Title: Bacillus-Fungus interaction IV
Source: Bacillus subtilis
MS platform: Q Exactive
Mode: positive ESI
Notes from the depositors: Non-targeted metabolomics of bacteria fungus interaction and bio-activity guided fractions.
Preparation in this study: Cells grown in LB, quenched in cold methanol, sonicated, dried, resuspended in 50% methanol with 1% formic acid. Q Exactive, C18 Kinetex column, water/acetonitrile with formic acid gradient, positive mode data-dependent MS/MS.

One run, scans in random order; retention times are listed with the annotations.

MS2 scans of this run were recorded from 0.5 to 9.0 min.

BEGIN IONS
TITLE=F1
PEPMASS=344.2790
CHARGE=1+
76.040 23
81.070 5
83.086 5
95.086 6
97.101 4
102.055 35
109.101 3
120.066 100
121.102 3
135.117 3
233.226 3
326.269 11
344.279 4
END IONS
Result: The ion is C19H38NO4+. Class: Carboxylic acids and derivatives. Elutes at 5.3 min.
Peaks: 344.279 = C19H38NO4+ (precursor); 326.269 = C19H36NO3+ loss of H2O; 120.066 = C4H10NO3+; 102.055 = C4H8NO2+; 97.101 = C7H13+; 95.086 = C7H11+; 83.086 = C6H11+; 81.070 = C6H9+; 76.040 = C2H6NO2+

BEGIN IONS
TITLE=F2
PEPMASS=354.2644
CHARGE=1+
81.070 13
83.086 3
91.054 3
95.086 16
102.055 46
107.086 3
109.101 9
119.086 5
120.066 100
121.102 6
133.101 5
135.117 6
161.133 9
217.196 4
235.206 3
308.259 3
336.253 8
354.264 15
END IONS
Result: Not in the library, but it fragments like FA 18:2 amide of threonine offset by -28.0313 = -C2H4. Ion C20H36NO4+, neutral C20H35NO4. Likely change: C2H4 fewer (chain two carbons shorter). Elutes at 4.7 min.
Peaks: 354.264 = C20H36NO4+ (precursor); 336.253 = C20H34NO3+ loss of H2O; 235.206 = C16H27O+; 217.196 = C16H25+; 161.133 = C12H17+; 135.117 = C10H15+; 133.101 = C10H13+; 121.102 = C9H13+; 120.066 = C4H10NO3+; 119.086 = C9H11+; 109.101 = C8H13+; 107.086 = C8H11+; 102.055 = C4H8NO2+; 95.086 = C7H11+; 91.054 = C7H7+; 83.086 = C6H11+; 81.070 = C6H9+

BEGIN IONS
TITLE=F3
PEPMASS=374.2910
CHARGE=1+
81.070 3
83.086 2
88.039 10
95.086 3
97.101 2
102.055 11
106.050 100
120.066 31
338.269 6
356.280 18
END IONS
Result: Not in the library, but it fragments like Ser-C17:0 (CCCCCCCCCCCCCCCCC(=O)NC(CO)C(=O)O) offset by +15.9949 = +O. Formula C20H39NO5, [M+H]+. The link is tentative. Elutes at 4.7 min.
Peaks: 356.280 = C20H38NO4+ loss of H2O; 106.050 = C3H8NO3+; 97.101 = C7H13+; 95.086 = C7H11+; 88.039 = C3H6NO2+; 83.086 = C6H11+; 81.070 = C6H9+

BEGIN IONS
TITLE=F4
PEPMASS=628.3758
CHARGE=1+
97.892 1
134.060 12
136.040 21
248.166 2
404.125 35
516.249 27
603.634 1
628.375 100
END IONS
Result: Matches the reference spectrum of Bemotrizinol. Formula C38H49N3O5, ion [M+H]+, structure O(C)c1ccc(-c2nc(-c3ccc(OCC(CC)CCCC)cc3O)nc(-c3ccc(OCC(CC)CCCC)cc3O)n2)cc1. Elutes at 6.7 min.
Peaks: 628.375 = C38H50N3O5+ (precursor); 516.249 = C30H34N3O5+; 404.125 = C22H18N3O5+; 136.040 = C7H6NO2+; 134.060 = C8H8NO+

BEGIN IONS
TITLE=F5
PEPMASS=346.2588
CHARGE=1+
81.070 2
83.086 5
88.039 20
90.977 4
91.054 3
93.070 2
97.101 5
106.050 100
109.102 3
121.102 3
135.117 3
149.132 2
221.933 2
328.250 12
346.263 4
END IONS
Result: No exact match. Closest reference: 3-hydroxyhexadecanoyl serine, CCCCCCCCCCCCCC(O)CC(=O)NC(CO)C(=O)O ([M+H]+ 360.2744), shifted by -14.0157 (-CH2). Likely C18H35NO5, observed as [M+H]+. Suggests one CH2 fewer (demethylated form or lower homolog). The formula is firmer than the structure. Elutes at 5.0 min.
Peaks: 346.263 = C18H36NO5+ (precursor); 328.250 = C18H34NO4+ loss of H2O; 149.132 = C11H17+; 135.117 = C10H15+; 121.102 = C9H13+; 109.102 = C8H13+; 106.050 = C3H8NO3+; 97.101 = C7H13+; 93.070 = C7H9+; 88.039 = C3H6NO2+; 83.086 = C6H11+; 81.070 = C6H9+

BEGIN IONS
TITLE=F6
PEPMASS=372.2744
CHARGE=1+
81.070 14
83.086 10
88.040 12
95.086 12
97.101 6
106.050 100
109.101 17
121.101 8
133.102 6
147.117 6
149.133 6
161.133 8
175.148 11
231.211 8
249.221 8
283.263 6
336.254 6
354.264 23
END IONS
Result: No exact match. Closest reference: FA 15:1 amide of serine ([M+H]+ 328.2482), shifted by +44.0262 (+C2H4O). Likely C20H37NO5, observed as [M+H]+. The formula is firmer than the structure. Elutes at 4.8 min.
Peaks: 354.264 = C20H36NO4+ loss of H2O; 249.221 = C17H29O+; 149.133 = C11H17+; 121.101 = C9H13+; 109.101 = C8H13+; 106.050 = C3H8NO3+; 97.101 = C7H13+; 95.086 = C7H11+; 88.040 = C3H6NO2+; 83.086 = C6H11+; 81.070 = C6H9+
